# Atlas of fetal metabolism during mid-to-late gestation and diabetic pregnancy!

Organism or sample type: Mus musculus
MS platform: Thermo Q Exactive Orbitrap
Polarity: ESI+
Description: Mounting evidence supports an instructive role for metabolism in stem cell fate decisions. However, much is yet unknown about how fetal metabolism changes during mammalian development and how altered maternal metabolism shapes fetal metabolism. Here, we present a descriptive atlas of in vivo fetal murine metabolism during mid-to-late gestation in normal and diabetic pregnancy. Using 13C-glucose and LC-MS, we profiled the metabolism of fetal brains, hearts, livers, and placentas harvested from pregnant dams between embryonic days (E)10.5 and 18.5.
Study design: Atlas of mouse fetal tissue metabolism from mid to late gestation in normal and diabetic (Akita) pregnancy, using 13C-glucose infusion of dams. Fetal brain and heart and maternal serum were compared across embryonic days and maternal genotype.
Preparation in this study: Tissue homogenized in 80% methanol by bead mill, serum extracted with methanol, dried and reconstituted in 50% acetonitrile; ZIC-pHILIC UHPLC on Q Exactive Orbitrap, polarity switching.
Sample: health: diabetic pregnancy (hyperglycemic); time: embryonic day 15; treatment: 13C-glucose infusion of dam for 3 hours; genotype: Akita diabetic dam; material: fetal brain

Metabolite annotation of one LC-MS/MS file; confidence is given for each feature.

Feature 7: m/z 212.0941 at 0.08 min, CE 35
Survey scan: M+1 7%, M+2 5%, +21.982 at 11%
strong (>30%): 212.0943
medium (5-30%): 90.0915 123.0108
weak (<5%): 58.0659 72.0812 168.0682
The ion is C7H18NO4S+. Likely class: Organic sulfonic acids and derivatives.
Assigned peaks: m/z 58.0659 C3H8N+ (loss of C4H10O4S); m/z 72.0812 C4H10N+ (loss of C3H8O4S); m/z 90.0915 C4H12NO+ (loss of C3H6O3S); m/z 123.0108 C3H7O3S+ (loss of C4H11NO); m/z 168.0682 C5H14NO3S+ (loss of C2H4O); m/z 212.0943 precursor

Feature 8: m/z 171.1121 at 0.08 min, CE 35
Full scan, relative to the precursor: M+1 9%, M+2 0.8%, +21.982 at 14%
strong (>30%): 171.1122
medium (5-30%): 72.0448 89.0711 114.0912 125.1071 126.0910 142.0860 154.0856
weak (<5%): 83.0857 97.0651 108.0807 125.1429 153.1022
The ion is C8H15N2O2+.
Assigned peaks: m/z 72.0448 C3H6NO+ (loss of C5H9NO); m/z 83.0857 C6H11+ (loss of C2H4N2O2); m/z 89.0711 C3H9N2O+ (loss of C5H6O); m/z 108.0807 C7H10N+ (loss of CH5NO2); m/z 114.0912 C6H12NO+ (loss of C2H3NO); m/z 125.1071 C7H13N2+ (loss of CH2O2); m/z 126.0910 C7H12NO+ (loss of CH3NO); m/z 142.0860 C7H12NO2+ (loss of CH3N); m/z 153.1022 C8H13N2O+ (loss of H2O); m/z 154.0856 C8H12NO2+ (loss of NH3); m/z 171.1122 precursor
Ranked candidates for C8H14N2O2 [M+H]+: 1,5-diazecane-2,6-dione, O=C1CCCCNC(=O)CCN1 10%; none of these 90%

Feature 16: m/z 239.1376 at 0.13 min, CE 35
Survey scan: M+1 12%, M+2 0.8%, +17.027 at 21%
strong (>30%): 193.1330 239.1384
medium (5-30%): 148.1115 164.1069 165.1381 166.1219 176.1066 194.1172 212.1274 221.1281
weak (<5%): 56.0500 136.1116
The ion is C12H19N2O3+.
Assigned peaks: m/z 56.0500 C3H6N+ (loss of C9H13NO3); m/z 148.1115 C10H14N+ (loss of C2H5NO3); m/z 164.1069 C10H14NO+ (loss of C2H5NO2); m/z 165.1381 C10H17N2+ (loss of C2H2O3); m/z 166.1219 C10H16NO+ (loss of C2H3NO2); m/z 176.1066 C11H14NO+ (loss of CH5NO2); m/z 193.1330 C11H17N2O+ (loss of CH2O2); m/z 194.1172 C11H16NO2+ (loss of CH3NO); m/z 212.1274 C11H18NO3+ (loss of HCN); m/z 221.1281 C12H17N2O2+ (loss of H2O); m/z 239.1384 precursor
Ranked candidates for C12H18N2O3 [M+H]+: O=C(O)C1C2CNCC(C2)C2CCCC(=O)N21 4%; 2-amino-6-(2-formyl-5-methylpyrrol-1-yl)hexanoic acid, Cc1ccc(C=O)n1CCCCC(N)C(=O)O (in silico) 4%; O=C(O)C1CC2(CN1)CC1(CCCC1)NC2=O 3%; none of these 89%

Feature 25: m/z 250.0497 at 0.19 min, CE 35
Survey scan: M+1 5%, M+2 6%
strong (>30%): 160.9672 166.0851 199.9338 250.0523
The ion is C7H17KNO4S+. Another ion of the same compound would help confirm this.
Assigned peaks: m/z 160.9672 C3H6KO3S+ (loss of C4H11NO); m/z 250.0523 precursor

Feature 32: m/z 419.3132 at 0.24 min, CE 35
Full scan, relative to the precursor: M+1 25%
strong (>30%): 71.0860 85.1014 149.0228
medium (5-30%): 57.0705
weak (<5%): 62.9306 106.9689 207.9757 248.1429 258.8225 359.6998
The ion is C26H43O4+.
Assigned peaks: m/z 57.0705 C4H9+; m/z 71.0860 C5H11+; m/z 85.1014 C6H13+; m/z 149.0228 C8H5O3+

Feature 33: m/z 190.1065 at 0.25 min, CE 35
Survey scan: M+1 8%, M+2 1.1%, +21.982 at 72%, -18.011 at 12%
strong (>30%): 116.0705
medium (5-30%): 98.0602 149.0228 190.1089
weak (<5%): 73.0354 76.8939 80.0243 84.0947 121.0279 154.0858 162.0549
The ion is C8H16NO4+. Likely class: Carboxylic acids and derivatives.
Assigned peaks: m/z 98.0602 C5H8NO+ (loss of C3H8O3); m/z 116.0705 C5H10NO2+ (loss of C3H6O2); m/z 154.0858 C8H12NO2+ (loss of 2 H2O); m/z 190.1089 precursor

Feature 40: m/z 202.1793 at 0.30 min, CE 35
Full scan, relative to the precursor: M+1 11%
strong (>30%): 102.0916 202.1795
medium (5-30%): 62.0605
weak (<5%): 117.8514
The ion is C11H24NO2+.
Assigned peaks: m/z 62.0605 C2H8NO+ (loss of C9H16O); m/z 102.0916 C5H12NO+ (loss of C6H12O); m/z 202.1795 precursor
Ranked candidates for C11H23NO2 [M+H]+: 4-Hydroxy-1-(2-hydroxyethyl)-2,2,6,6-tetramethylpiperidine, CC1(C)CC(O)CC(C)(C)N1CCO 35%; none of these 65%

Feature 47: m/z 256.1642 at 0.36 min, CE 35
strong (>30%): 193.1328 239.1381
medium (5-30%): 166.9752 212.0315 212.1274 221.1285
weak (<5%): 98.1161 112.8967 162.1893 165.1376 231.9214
C12H22N3O3+; most likely C12H18N2O3 as [M+NH4]+. No structure assigned.
Assigned peaks: m/z 165.1376 C10H17N2+ (loss of C2H5NO3); m/z 193.1328 C11H17N2O+ (loss of CH5NO2); m/z 212.1274 C11H18NO3+ (loss of CH4N2); m/z 221.1285 C12H17N2O2+ (loss of H2O + NH3); m/z 239.1381 C12H19N2O3+ (loss of NH3)

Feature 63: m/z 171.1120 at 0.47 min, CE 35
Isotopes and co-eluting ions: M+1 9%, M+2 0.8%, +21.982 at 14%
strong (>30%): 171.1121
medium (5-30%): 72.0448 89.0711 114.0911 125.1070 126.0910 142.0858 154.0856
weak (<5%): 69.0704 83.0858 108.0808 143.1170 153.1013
The ion is C8H15N2O2+.
Assigned peaks: m/z 72.0448 C3H6NO+ (loss of C5H9NO); m/z 83.0858 C6H11+ (loss of C2H4N2O2); m/z 89.0711 C3H9N2O+ (loss of C5H6O); m/z 108.0808 C7H10N+ (loss of CH5NO2); m/z 114.0911 C6H12NO+ (loss of C2H3NO); m/z 125.1070 C7H13N2+ (loss of CH2O2); m/z 126.0910 C7H12NO+ (loss of CH3NO); m/z 142.0858 C7H12NO2+ (loss of CH3N); m/z 153.1013 C8H13N2O+ (loss of H2O); m/z 154.0856 C8H12NO2+ (loss of NH3); m/z 171.1121 precursor
Ranked candidates for C8H14N2O2 [M+H]+: 1,5-diazecane-2,6-dione, O=C1CCCCNC(=O)CCN1 10%; none of these 90%

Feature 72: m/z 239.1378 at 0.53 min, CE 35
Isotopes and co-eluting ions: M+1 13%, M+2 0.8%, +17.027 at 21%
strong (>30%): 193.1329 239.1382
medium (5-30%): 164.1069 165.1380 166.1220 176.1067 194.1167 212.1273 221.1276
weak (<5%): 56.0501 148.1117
The ion is C12H19N2O3+.
Assigned peaks: m/z 56.0501 C3H6N+ (loss of C9H13NO3); m/z 148.1117 C10H14N+ (loss of C2H5NO3); m/z 164.1069 C10H14NO+ (loss of C2H5NO2); m/z 165.1380 C10H17N2+ (loss of C2H2O3); m/z 166.1220 C10H16NO+ (loss of C2H3NO2); m/z 176.1067 C11H14NO+ (loss of CH5NO2); m/z 193.1329 C11H17N2O+ (loss of CH2O2); m/z 194.1167 C11H16NO2+ (loss of CH3NO); m/z 212.1273 C11H18NO3+ (loss of HCN); m/z 221.1276 C12H17N2O2+ (loss of H2O); m/z 239.1382 precursor
Ranked candidates for C12H18N2O3 [M+H]+: O=C(O)C1C2CNCC(C2)C2CCCC(=O)N21 4%; 2-amino-6-(2-formyl-5-methylpyrrol-1-yl)hexanoic acid, Cc1ccc(C=O)n1CCCCC(N)C(=O)O (in silico) 4%; O=C(O)C1CC2(CN1)CC1(CCCC1)NC2=O 3%; none of these 89%

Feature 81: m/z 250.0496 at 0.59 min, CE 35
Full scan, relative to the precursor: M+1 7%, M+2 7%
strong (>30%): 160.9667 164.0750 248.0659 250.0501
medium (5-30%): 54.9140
The ion is C7H17KNO4S+. Another ion of the same compound would help confirm this.
Assigned peaks: m/z 160.9667 C3H6KO3S+ (loss of C4H11NO); m/z 250.0501 precursor

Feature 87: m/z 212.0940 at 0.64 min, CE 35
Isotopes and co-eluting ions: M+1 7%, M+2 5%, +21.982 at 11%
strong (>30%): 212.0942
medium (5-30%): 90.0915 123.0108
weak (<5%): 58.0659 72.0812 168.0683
The ion is C7H18NO4S+.
Assigned peaks: m/z 58.0659 C3H8N+ (loss of C4H10O4S); m/z 72.0812 C4H10N+ (loss of C3H8O4S); m/z 90.0915 C4H12NO+ (loss of C3H6O3S); m/z 123.0108 C3H7O3S+ (loss of C4H11NO); m/z 168.0683 C5H14NO3S+ (loss of C2H4O); m/z 212.0942 precursor

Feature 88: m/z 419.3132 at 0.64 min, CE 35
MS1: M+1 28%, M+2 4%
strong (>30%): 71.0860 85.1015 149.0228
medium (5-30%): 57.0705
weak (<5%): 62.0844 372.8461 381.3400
The ion is C26H43O4+.
Assigned peaks: m/z 57.0705 C4H9+; m/z 71.0860 C5H11+; m/z 85.1015 C6H13+; m/z 149.0228 C8H5O3+

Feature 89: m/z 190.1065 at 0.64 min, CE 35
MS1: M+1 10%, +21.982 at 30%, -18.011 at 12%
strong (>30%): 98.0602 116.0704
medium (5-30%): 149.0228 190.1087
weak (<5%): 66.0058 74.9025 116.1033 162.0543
The ion is C8H16NO4+. Likely class: Carboxylic acids and derivatives.
Assigned peaks: m/z 98.0602 C5H8NO+ (loss of C3H8O3); m/z 116.0704 C5H10NO2+ (loss of C3H6O2); m/z 190.1087 precursor

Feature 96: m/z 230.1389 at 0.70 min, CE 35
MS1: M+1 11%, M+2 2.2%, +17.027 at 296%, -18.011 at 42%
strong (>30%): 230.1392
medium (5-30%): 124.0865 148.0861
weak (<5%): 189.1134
The ion is C12H16N5+.
Assigned peaks: m/z 124.0865 C6H10N3+ (loss of C6H6N2); m/z 148.0861 C8H10N3+ (loss of C4H6N2); m/z 189.1134 C10H13N4+ (loss of C2H3N); m/z 230.1392 precursor

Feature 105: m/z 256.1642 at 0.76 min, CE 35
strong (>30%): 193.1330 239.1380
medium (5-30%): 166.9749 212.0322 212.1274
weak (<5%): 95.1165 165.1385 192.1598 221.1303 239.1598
C12H22N3O3+; most likely C12H18N2O3 as [M+NH4]+. No structure assigned.
Assigned peaks: m/z 193.1330 C11H17N2O+ (loss of CH5NO2); m/z 212.1274 C11H18NO3+ (loss of CH4N2); m/z 239.1380 C12H19N2O3+ (loss of NH3)

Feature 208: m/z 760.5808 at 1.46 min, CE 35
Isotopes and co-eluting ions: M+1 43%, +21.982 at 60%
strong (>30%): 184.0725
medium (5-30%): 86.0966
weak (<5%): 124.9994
phosphatidylcholine; PC 34:1; C42H82NO8P; [M+H]+. Only the total of carbons and double bonds is known.
Assigned peaks: m/z 86.0966 C5H12N+; m/z 124.9994 C2H6O4P+; m/z 184.0725 C5H15NO4P+

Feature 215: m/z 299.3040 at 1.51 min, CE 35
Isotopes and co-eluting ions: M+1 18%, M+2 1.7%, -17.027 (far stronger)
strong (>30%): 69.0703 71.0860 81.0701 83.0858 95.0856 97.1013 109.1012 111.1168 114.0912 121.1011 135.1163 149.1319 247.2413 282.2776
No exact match. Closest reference: FA 18:1 amide ([M+H]+ 282.2791), shifted by +17.0265 (+H3N). 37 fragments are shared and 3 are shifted. Ion formula C18H39N2O+. Likely change: ammonia added, most simply the ammonium adduct of the same compound.
Assigned peaks: m/z 69.0703 C5H9+; m/z 71.0860 C5H11+; m/z 81.0701 C6H9+; m/z 83.0858 C6H11+; m/z 95.0856 C7H11+; m/z 97.1013 C7H13+; m/z 109.1012 C8H13+ (loss of C10H26N2O); m/z 111.1168 C8H15+ (loss of C10H24N2O); m/z 114.0912 C6H12NO+ (loss of C12H27N); m/z 121.1011 C9H13+ (loss of C9H26N2O); m/z 135.1163 C10H15+ (loss of C8H24N2O); m/z 149.1319 C11H17+ (loss of C7H22N2O); m/z 282.2776 C18H36NO+ (loss of NH3)

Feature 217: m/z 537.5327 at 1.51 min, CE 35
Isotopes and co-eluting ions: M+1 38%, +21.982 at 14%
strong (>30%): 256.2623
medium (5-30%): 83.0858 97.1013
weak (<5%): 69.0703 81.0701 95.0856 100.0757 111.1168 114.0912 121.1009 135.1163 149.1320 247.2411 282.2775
The ion is C34H69N2O2+.
Assigned peaks: m/z 69.0703 C5H9+; m/z 83.0858 C6H11+; m/z 97.1013 C7H13+; m/z 256.2623 C16H34NO+

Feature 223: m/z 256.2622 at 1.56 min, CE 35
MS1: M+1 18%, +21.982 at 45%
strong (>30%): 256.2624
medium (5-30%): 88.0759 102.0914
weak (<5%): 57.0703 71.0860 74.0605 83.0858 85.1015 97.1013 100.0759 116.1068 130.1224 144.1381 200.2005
[M+H]+ of Palmitamide (C16H33NO); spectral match. CCCCCCCCCCCCCCCC(N)=O In shorthand, FA 16:0 amide. Chain isomers are possible. Possibly an in-source product of 217.
Assigned peaks: m/z 57.0703 C4H9+ (loss of C12H25NO); m/z 71.0860 C5H11+ (loss of C11H23NO); m/z 74.0605 C3H8NO+ (loss of C13H26); m/z 83.0858 C6H11+ (loss of C10H23NO); m/z 85.1015 C6H13+ (loss of C10H21NO); m/z 88.0759 C4H10NO+ (loss of C12H24); m/z 97.1013 C7H13+ (loss of C9H21NO); m/z 100.0759 C5H10NO+ (loss of C11H24); m/z 102.0914 C5H12NO+ (loss of C11H22); m/z 116.1068 C6H14NO+ (loss of C10H20); m/z 130.1224 C7H16NO+ (loss of C9H18); m/z 144.1381 C8H18NO+ (loss of C8H16); m/z 256.2624 precursor

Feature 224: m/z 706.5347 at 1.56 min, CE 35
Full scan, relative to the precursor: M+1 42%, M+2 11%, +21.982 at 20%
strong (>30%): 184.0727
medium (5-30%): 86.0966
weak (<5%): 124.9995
[M+H]+ of PC 30:0, C38H76NO8P (rule-based lipid annotation). Only the total of carbons and double bonds is known.
Assigned peaks: m/z 86.0966 C5H12N+; m/z 184.0727 C5H15NO4P+

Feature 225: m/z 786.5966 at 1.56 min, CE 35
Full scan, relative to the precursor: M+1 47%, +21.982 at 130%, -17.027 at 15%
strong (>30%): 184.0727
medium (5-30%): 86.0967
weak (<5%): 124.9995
phosphatidylcholine; PC 36:2; C44H84NO8P; [M+H]+. Sum composition; the individual chains are not resolved.
Assigned peaks: m/z 86.0967 C5H12N+; m/z 124.9995 C2H6O4P+; m/z 184.0727 C5H15NO4P+

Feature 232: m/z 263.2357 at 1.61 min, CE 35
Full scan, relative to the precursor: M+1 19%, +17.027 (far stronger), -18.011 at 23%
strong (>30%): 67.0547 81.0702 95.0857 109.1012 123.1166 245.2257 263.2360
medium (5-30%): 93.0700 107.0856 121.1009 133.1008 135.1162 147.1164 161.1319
The ion is C18H31O+.
Assigned peaks: m/z 67.0547 C5H7+ (loss of C13H24O); m/z 81.0702 C6H9+ (loss of C12H22O); m/z 93.0700 C7H9+ (loss of C11H22O); m/z 95.0857 C7H11+ (loss of C11H20O); m/z 107.0856 C8H11+ (loss of C10H20O); m/z 109.1012 C8H13+ (loss of C10H18O); m/z 121.1009 C9H13+ (loss of C9H18O); m/z 123.1166 C9H15+ (loss of C9H16O); m/z 133.1008 C10H13+ (loss of C8H18O); m/z 135.1162 C10H15+ (loss of C8H16O); m/z 147.1164 C11H15+ (loss of C7H16O); m/z 161.1319 C12H17+ (loss of C6H14O); m/z 245.2257 C18H29+ (loss of H2O); m/z 263.2360 precursor

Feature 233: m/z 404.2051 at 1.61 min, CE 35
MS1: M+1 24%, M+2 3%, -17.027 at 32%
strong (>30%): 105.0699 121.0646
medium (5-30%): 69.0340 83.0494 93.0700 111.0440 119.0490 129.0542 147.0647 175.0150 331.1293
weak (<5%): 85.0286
C22H30NO6+; most likely C22H26O6 as [M+NH4]+. No structure assigned.
Assigned peaks: m/z 69.0340 C4H5O+; m/z 83.0494 C5H7O+; m/z 93.0700 C7H9+; m/z 105.0699 C8H9+; m/z 111.0440 C6H7O2+; m/z 119.0490 C8H7O+; m/z 121.0646 C8H9O+; m/z 129.0542 C6H9O3+; m/z 147.0647 C6H11O4+
Ranked candidates for C22H26O6 [M+NH4]+: Cc1ccc(C2OC3COC(c4ccc(C)cc4)OC3C(C(O)CO)O2)cc1 47%; Cc1ccc(C2OCC(C(O)C(O)C3COC(c4ccc(C)cc4)O3)O2)cc1 9%; Cc1ccccc1C1OC2COC(c3ccccc3C)OC2C(C(O)CO)O1 4%; Cc1ccc(C2OCC(C3OC(c4ccc(C)cc4)OC3C(O)CO)O2)cc1 3%; none of these 37%

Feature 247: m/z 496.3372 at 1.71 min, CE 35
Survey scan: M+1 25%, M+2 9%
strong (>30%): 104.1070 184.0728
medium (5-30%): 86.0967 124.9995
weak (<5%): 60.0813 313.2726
Lipid: LPC 16:0 (C24H50NO7P, [M+H]+).
Assigned peaks: m/z 86.0967 C5H12N+; m/z 104.1070 C5H14NO+; m/z 124.9995 C2H6O4P+; m/z 184.0728 C5H15NO4P+

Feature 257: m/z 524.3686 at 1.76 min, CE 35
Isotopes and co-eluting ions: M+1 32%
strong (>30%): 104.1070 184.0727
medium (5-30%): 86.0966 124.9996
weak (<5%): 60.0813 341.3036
lysophosphatidylcholine; LPC 18:0; C26H54NO7P; [M+H]+. Branching and the place of the chain on the backbone are not determined.
Assigned peaks: m/z 86.0966 C5H12N+; m/z 104.1070 C5H14NO+; m/z 124.9996 C2H6O4P+; m/z 184.0727 C5H15NO4P+

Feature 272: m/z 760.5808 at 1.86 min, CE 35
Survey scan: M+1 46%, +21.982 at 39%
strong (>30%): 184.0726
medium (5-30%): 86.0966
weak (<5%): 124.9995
Fragments are those of a phosphatidylcholine. Mass fits PC 34:1, C42H82NO8P, as [M+H]+. Only the total of carbons and double bonds is known.
Assigned peaks: m/z 86.0966 C5H12N+; m/z 124.9995 C2H6O4P+; m/z 184.0726 C5H15NO4P+

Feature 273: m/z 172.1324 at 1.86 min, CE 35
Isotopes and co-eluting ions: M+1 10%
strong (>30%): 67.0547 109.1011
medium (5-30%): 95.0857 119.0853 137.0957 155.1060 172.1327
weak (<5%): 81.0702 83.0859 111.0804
The ion is C9H18NO2+.
Assigned peaks: m/z 67.0547 C5H7+ (loss of C4H11NO2); m/z 83.0859 C6H11+ (loss of C3H7NO2); m/z 95.0857 C7H11+ (loss of C2H7NO2); m/z 109.1011 C8H13+ (loss of CH5NO2); m/z 119.0853 C9H11+ (loss of 2 H2O + NH3); m/z 137.0957 C9H13O+ (loss of H2O + NH3); m/z 155.1060 C9H15O2+ (loss of NH3); m/z 172.1327 precursor

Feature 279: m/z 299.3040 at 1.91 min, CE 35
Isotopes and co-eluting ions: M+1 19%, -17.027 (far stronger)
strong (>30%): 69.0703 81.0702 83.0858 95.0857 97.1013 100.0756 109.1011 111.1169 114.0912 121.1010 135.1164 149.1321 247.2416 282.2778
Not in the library, but it fragments like FA 18:1 amide offset by +17.0265 = +H3N. 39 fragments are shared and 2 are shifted. That gives C18H39N2O+. Most simply ammonia added, most simply the ammonium adduct of the same compound, position undetermined.
Assigned peaks: m/z 69.0703 C5H9+; m/z 81.0702 C6H9+; m/z 83.0858 C6H11+; m/z 95.0857 C7H11+; m/z 97.1013 C7H13+; m/z 100.0756 C5H10NO+ (loss of C13H29N); m/z 109.1011 C8H13+ (loss of C10H26N2O); m/z 111.1169 C8H15+ (loss of C10H24N2O); m/z 114.0912 C6H12NO+ (loss of C12H27N); m/z 121.1010 C9H13+ (loss of C9H26N2O); m/z 135.1164 C10H15+ (loss of C8H24N2O); m/z 149.1321 C11H17+ (loss of C7H22N2O); m/z 282.2778 C18H36NO+ (loss of NH3)

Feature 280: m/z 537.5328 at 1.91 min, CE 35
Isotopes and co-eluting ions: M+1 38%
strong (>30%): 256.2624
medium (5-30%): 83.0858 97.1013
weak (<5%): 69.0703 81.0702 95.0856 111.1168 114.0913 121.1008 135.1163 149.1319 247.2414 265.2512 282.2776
The ion is C34H69N2O2+.
Assigned peaks: m/z 83.0858 C6H11+; m/z 97.1013 C7H13+; m/z 135.1163 C10H15+; m/z 256.2624 C16H34NO+

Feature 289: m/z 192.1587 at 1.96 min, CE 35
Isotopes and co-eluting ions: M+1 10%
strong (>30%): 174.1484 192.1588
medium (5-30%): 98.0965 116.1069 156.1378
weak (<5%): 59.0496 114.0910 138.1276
[M+H]+, C9H21NO3, CC(O)CN(CC(C)O)CC(C)O, Triisopropanolamine [level 2] Stereochemistry is not determined.
Assigned peaks: m/z 59.0496 C3H7O+ (loss of C6H15NO2); m/z 98.0965 C6H12N+ (loss of C3H10O3); m/z 114.0910 C6H12NO+ (loss of C3H10O2); m/z 116.1069 C6H14NO+ (loss of C3H8O2); m/z 138.1276 C9H16N+ (loss of 3 H2O); m/z 156.1378 C9H18NO+ (loss of 2 H2O); m/z 174.1484 C9H20NO2+ (loss of H2O); m/z 192.1588 precursor

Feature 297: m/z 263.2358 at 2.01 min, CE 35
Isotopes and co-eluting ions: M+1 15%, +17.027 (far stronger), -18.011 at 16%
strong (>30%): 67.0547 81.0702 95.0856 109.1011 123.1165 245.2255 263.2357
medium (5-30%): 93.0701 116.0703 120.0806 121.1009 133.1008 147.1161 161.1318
Precursor ion composition C18H31O+; no structure assigned.
Assigned peaks: m/z 67.0547 C5H7+ (loss of C13H24O); m/z 81.0702 C6H9+ (loss of C12H22O); m/z 93.0701 C7H9+ (loss of C11H22O); m/z 95.0856 C7H11+ (loss of C11H20O); m/z 109.1011 C8H13+ (loss of C10H18O); m/z 121.1009 C9H13+ (loss of C9H18O); m/z 123.1165 C9H15+ (loss of C9H16O); m/z 133.1008 C10H13+ (loss of C8H18O); m/z 147.1161 C11H15+ (loss of C7H16O); m/z 161.1318 C12H17+ (loss of C6H14O); m/z 245.2255 C18H29+ (loss of H2O); m/z 263.2357 precursor

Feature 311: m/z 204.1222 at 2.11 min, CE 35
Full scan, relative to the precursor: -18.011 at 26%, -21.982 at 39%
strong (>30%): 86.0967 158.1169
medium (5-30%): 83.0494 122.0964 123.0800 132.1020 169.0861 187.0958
The ion is C9H18NO4+. Likely class: Carboxylic acids and derivatives.
Assigned peaks: m/z 83.0494 C5H7O+ (loss of C4H11NO3); m/z 86.0967 C5H12N+ (loss of C4H6O4); m/z 122.0964 C8H12N+ (loss of CH6O4); m/z 123.0800 C8H11O+ (loss of CH7NO3); m/z 132.1020 C6H14NO2+ (loss of C3H4O2); m/z 158.1169 C8H16NO2+ (loss of CH2O2); m/z 169.0861 C9H13O3+ (loss of H2O + NH3); m/z 187.0958 C9H15O4+ (loss of NH3)
